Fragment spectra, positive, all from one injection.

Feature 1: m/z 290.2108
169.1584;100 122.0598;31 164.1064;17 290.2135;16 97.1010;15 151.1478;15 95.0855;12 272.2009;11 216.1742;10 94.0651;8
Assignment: Likely formula C18H27NO2 ([M+H]+, ion C18H28NO2+). Confidence 0.87. Retention time: 10.0 min.
Peak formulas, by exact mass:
- m/z 94.0651 C6H8N+ loss of C12H20O2
- m/z 95.0855 C7H11+ loss of C11H17NO2
- m/z 97.1010 C7H13+ loss of C11H15NO2
- m/z 122.0598 C7H8NO+ loss of C11H20O
- m/z 151.1478 C11H19+ loss of C7H9NO2
- m/z 164.1064 C10H14NO+ loss of C8H14O
- m/z 169.1584 C11H21O+ loss of C7H7NO
- m/z 216.1742 C15H22N+ loss of C3H6O2
- m/z 272.2009 C18H26NO+ loss of H2O
- m/z 290.2135 precursor

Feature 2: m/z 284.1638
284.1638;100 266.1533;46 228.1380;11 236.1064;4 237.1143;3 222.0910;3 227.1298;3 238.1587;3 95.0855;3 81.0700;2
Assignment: Likely formula C18H21NO2 ([M+H]+, ion C18H22NO2+). Confidence 0.88. Retention time: 10.3 min.
Peak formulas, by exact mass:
- m/z 81.0700 C6H9+
- m/z 95.0855 C7H11+ loss of C11H11NO2
- m/z 222.0910 C15H12NO+ loss of C3H10O
- m/z 228.1380 C15H18NO+ loss of C3H4O
- m/z 236.1064 C16H14NO+ loss of C2H8O
- m/z 238.1587 C17H20N+ loss of CH2O2
- m/z 266.1533 C18H20NO+ loss of H2O
- m/z 284.1638 precursor

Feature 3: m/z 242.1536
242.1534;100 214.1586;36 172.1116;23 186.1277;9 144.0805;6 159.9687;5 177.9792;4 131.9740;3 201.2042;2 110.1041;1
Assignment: Composition C16H20NO+; not identified further. Confidence 0.99. Retention time: 10.3 min.
Peak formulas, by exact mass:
- m/z 144.0805 C10H10N+ loss of C6H10O
- m/z 172.1116 C12H14N+ loss of C4H6O
- m/z 186.1277 C13H16N+ loss of C3H4O
- m/z 214.1586 C15H20N+ loss of CO
- m/z 242.1534 precursor

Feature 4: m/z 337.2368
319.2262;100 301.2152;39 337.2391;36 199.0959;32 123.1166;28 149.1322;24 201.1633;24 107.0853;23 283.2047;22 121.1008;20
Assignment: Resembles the [M+H-2H2O]+ spectrum of FA 18:2;O3 (m/z 293.2111); the precursor differs by +C2H4O. Ion formula C20H33O4+. The link is tentative. Retention time: 10.3 min.
Peak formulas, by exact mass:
- m/z 107.0853 C8H11+
- m/z 121.1008 C9H13+
- m/z 123.1166 C9H15+
- m/z 149.1322 C11H17+ loss of C9H16O4
- m/z 283.2047 C20H27O+ loss of 3 H2O
- m/z 301.2152 C20H29O2+ loss of 2 H2O
- m/z 319.2262 C20H31O3+ loss of H2O
- m/z 337.2391 precursor

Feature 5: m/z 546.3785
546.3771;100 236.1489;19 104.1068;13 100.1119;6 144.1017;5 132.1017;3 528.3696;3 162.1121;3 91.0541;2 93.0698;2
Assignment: Level 3: LDGTS 22:6 | C32H51NO6 | [M+H]+. Retention time: 10.2 min.
Peak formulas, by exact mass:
- m/z 91.0541 C7H7+
- m/z 93.0698 C7H9+
- m/z 100.1119 C6H14N+
- m/z 132.1017 C6H14NO2+
- m/z 144.1017 C7H14NO2+
- m/z 162.1121 C7H16NO3+
- m/z 236.1489 C10H22NO5+
- m/z 528.3696 C32H50NO5+ loss of H2O
- m/z 546.3771 precursor

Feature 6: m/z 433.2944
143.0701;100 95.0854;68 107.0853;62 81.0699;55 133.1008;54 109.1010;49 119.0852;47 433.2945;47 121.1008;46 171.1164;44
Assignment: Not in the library, but it fragments like 5-[5-(acetyloxymethyl)-1,2,4a-trimethyl-7-oxo-3,4,8,8a-tetrahydro-2H-naphthalen-1-yl]-3-methylpentanoic acid (CC(=O)OCC1=CC(=O)CC2C1(C)CCC(C)C2(C)CCC(C)CC(=O)O) offset by +54.0470 = +C4H6. So [M+H]+ of C26H40O5. The formula is firmer than the structure. Retention time: 10.2 min.
Peak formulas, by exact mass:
- m/z 81.0699 C6H9+
- m/z 95.0854 C7H11+
- m/z 107.0853 C8H11+
- m/z 109.1010 C8H13+
- m/z 119.0852 C9H11+
- m/z 121.1008 C9H13+
- m/z 133.1008 C10H13+
- m/z 171.1164 C13H15+
- m/z 433.2945 precursor

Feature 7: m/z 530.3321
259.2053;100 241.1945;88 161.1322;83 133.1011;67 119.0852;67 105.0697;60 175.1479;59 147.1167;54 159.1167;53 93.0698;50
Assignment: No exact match. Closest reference: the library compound, C=C1C(OC2OC(CO)C(O)C(O)C2O)CC2C(C)(C)C(O)CCC2(C)C1CCC(C)=CCO ([M+NH4]+ 502.3374), shifted by +27.9949 (+CO). So [M+NH4]+ of C27H44O9. Treat the relationship as a lead only. Retention time: 9.8 min.
Peak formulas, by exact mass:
- m/z 93.0698 C7H9+
- m/z 105.0697 C8H9+
- m/z 119.0852 C9H11+
- m/z 133.1011 C10H13+
- m/z 147.1167 C11H15+
- m/z 159.1167 C12H15+
- m/z 161.1322 C12H17+
- m/z 175.1479 C13H19+
- m/z 241.1945 C18H25+

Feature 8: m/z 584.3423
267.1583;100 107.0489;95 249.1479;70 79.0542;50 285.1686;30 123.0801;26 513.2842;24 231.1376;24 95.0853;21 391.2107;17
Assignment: Likely formula C30H46O10 ([M+NH4]+, ion C30H50NO10+). Confidence 0.98. Retention time: 9.9 min.
Peak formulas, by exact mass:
- m/z 79.0542 C6H7+
- m/z 95.0853 C7H11+
- m/z 107.0489 C7H7O+
- m/z 123.0801 C8H11O+
- m/z 231.1376 C15H19O2+
- m/z 249.1479 C15H21O3+
- m/z 267.1583 C15H23O4+
- m/z 285.1686 C15H25O5+
- m/z 391.2107 C22H31O6+ loss of C8H19NO4
- m/z 513.2842 C30H41O7+ loss of H9NO3

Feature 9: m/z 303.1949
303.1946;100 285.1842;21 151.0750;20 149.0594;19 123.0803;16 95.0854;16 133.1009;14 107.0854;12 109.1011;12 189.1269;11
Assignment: Composition C19H27O3+; not identified further. Confidence 1.00. Retention time: 9.9 min.
Peak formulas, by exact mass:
- m/z 95.0854 C7H11+
- m/z 107.0854 C8H11+ loss of C11H16O3
- m/z 109.1011 C8H13+ loss of C11H14O3
- m/z 123.0803 C8H11O+ loss of C11H16O2
- m/z 133.1009 C10H13+ loss of C9H14O3
- m/z 149.0594 C9H9O2+ loss of C10H18O
- m/z 151.0750 C9H11O2+ loss of C10H16O
- m/z 189.1269 C13H17O+ loss of C6H10O2
- m/z 285.1842 C19H25O2+ loss of H2O
- m/z 303.1946 precursor

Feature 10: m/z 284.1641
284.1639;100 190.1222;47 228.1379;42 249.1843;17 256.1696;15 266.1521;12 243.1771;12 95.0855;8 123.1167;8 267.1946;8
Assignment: Composition C18H22NO2+; not identified further. Confidence 0.99. Retention time: 9.7 min.
Peak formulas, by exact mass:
- m/z 95.0855 C7H11+ loss of C11H11NO2
- m/z 123.1167 C9H15+ loss of C9H7NO2
- m/z 190.1222 C12H16NO+ loss of C6H6O
- m/z 228.1379 C15H18NO+ loss of C3H4O
- m/z 256.1696 C17H22NO+ loss of CO
- m/z 266.1521 C18H20NO+ loss of H2O
- m/z 284.1639 precursor

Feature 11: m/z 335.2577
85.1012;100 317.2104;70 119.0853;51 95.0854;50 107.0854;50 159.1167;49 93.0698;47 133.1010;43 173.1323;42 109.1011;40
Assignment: Composition C21H35O3+; not identified further. Confidence 1.00. Retention time: 9.8 min.
Peak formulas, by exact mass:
- m/z 85.1012 C6H13+
- m/z 93.0698 C7H9+
- m/z 95.0854 C7H11+
- m/z 107.0854 C8H11+
- m/z 109.1011 C8H13+
- m/z 119.0853 C9H11+
- m/z 133.1010 C10H13+
- m/z 159.1167 C12H15+ loss of C9H20O3
- m/z 173.1323 C13H17+ loss of C8H18O3

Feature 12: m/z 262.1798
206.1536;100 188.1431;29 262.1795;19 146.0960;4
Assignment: Likely formula C16H23NO2 ([M+H]+, ion C16H24NO2+). Confidence 0.78. Retention time: 9.7 min.
Peak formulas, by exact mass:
- m/z 188.1431 C13H18N+ loss of C3H6O2
- m/z 206.1536 C13H20NO+ loss of C3H4O
- m/z 262.1795 precursor

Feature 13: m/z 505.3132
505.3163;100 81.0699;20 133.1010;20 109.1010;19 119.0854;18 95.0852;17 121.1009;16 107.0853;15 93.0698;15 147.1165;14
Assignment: Level 4: C29H44O7 | [M+H]+. Retention time: 10.2 min.
Peak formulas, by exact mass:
- m/z 81.0699 C6H9+
- m/z 93.0698 C7H9+
- m/z 95.0852 C7H11+
- m/z 107.0853 C8H11+
- m/z 109.1010 C8H13+
- m/z 119.0854 C9H11+
- m/z 121.1009 C9H13+
- m/z 133.1010 C10H13+
- m/z 147.1165 C11H15+
- m/z 505.3163 precursor

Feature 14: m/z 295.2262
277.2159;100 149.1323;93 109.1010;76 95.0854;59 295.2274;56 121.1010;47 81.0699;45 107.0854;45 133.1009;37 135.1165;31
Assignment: Composition C18H31O3+; not identified further. Confidence 1.00. Retention time: 10.1 min.
Peak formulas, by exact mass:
- m/z 81.0699 C6H9+
- m/z 95.0854 C7H11+
- m/z 107.0854 C8H11+ loss of C10H20O3
- m/z 109.1010 C8H13+ loss of C10H18O3
- m/z 121.1010 C9H13+ loss of C9H18O3
- m/z 133.1009 C10H13+ loss of C8H18O3
- m/z 135.1165 C10H15+ loss of C8H16O3
- m/z 149.1323 C11H17+ loss of C7H14O3
- m/z 277.2159 C18H29O2+ loss of H2O
- m/z 295.2274 precursor

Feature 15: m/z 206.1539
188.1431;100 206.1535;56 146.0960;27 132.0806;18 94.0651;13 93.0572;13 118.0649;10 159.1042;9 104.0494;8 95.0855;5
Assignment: Likely formula C13H19NO ([M+H]+, ion C13H20NO+). Confidence 0.97. Retention time: 9.8 min.
Peak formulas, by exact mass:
- m/z 93.0572 C6H7N+•
- m/z 94.0651 C6H8N+ loss of C7H12O
- m/z 95.0855 C7H11+ loss of C6H9NO
- m/z 104.0494 C7H6N+ loss of C6H14O
- m/z 118.0649 C8H8N+ loss of C5H12O
- m/z 132.0806 C9H10N+ loss of C4H10O
- m/z 146.0960 C10H12N+ loss of C3H8O
- m/z 188.1431 C13H18N+ loss of H2O
- m/z 206.1535 precursor

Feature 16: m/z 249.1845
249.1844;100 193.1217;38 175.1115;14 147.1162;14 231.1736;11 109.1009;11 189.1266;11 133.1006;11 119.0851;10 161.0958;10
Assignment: Composition C16H25O2+; not identified further. Confidence 1.00. Retention time: 10.3 min.
Peak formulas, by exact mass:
- m/z 109.1009 C8H13+ loss of C8H12O2
- m/z 119.0851 C9H11+ loss of C7H14O2
- m/z 133.1006 C10H13+ loss of C6H12O2
- m/z 147.1162 C11H15+ loss of C5H10O2
- m/z 161.0958 C11H13O+ loss of C5H12O
- m/z 175.1115 C12H15O+ loss of C4H10O
- m/z 189.1266 C13H17O+ loss of C3H8O
- m/z 193.1217 C12H17O2+ loss of C4H8
- m/z 231.1736 C16H23O+ loss of H2O
- m/z 249.1844 precursor

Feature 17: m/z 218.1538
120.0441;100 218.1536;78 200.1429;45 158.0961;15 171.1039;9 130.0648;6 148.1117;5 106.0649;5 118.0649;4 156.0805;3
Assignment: Likely formula C14H19NO ([M+H]+, ion C14H20NO+). Confidence 0.75. Retention time: 9.6 min.
Peak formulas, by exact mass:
- m/z 106.0649 C7H8N+ loss of C7H12O
- m/z 118.0649 C8H8N+ loss of C6H12O
- m/z 120.0441 C7H6NO+ loss of C7H14
- m/z 130.0648 C9H8N+ loss of C5H12O
- m/z 148.1117 C10H14N+ loss of C4H6O
- m/z 158.0961 C11H12N+ loss of C3H8O
- m/z 200.1429 C14H18N+ loss of H2O
- m/z 218.1536 precursor

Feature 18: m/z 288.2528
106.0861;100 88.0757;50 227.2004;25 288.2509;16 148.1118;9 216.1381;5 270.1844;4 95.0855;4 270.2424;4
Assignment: Lauryl diethanolamide, CCCCCCCCCCCC(=O)N(CCO)CCO or a close isomer (C16H33NO3, [M+H]+). Class: Fatty Acyls. Confidence 0.98. Retention time: 9.7 min.
Peak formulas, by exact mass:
- m/z 88.0757 C4H10NO+
- m/z 106.0861 C4H12NO2+ loss of C12H22O
- m/z 148.1118 C10H14N+ loss of C6H20O3
- m/z 227.2004 C14H27O2+ loss of C2H7NO
- m/z 288.2509 precursor
Ranked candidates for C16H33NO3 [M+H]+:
- Lauryl diethanolamide, CCCCCCCCCCCC(=O)N(CCO)CCO: 16%
- other: 84%

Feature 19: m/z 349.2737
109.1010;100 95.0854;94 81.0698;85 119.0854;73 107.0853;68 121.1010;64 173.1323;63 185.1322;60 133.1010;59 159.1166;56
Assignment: Level 3: related to the [M+H]+ ion of Dihydrotestosterone, CC12CCC3C(CCC4CC(=O)CCC43C)C1CCC2O, with +C3H6O (+58.0419 Da). Ion C22H37O3+, neutral C22H36O3. The formula is firmer than the structure. Retention time: 10.1 min.
Peak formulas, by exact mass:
- m/z 81.0698 C6H9+
- m/z 95.0854 C7H11+
- m/z 107.0853 C8H11+
- m/z 109.1010 C8H13+
- m/z 119.0854 C9H11+
- m/z 121.1010 C9H13+
- m/z 133.1010 C10H13+
- m/z 159.1166 C12H15+ loss of C10H22O3
- m/z 173.1323 C13H17+ loss of C9H20O3
- m/z 185.1322 C14H17+ loss of C8H20O3

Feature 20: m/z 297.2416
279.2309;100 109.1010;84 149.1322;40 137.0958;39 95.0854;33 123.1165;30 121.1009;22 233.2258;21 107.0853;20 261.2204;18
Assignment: Composition C18H33O3+; not identified further. Confidence 1.00. Retention time: 10.2 min.
Peak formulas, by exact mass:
- m/z 95.0854 C7H11+
- m/z 107.0853 C8H11+ loss of C10H22O3
- m/z 109.1010 C8H13+ loss of C10H20O3
- m/z 121.1009 C9H13+ loss of C9H20O3
- m/z 123.1165 C9H15+ loss of C9H18O3
- m/z 137.0958 C9H13O+ loss of C9H20O2
- m/z 149.1322 C11H17+ loss of C7H16O3
- m/z 233.2258 C17H29+ loss of CH2O2 + H2O
- m/z 261.2204 C18H29O+ loss of 2 H2O
- m/z 279.2309 C18H31O2+ loss of H2O
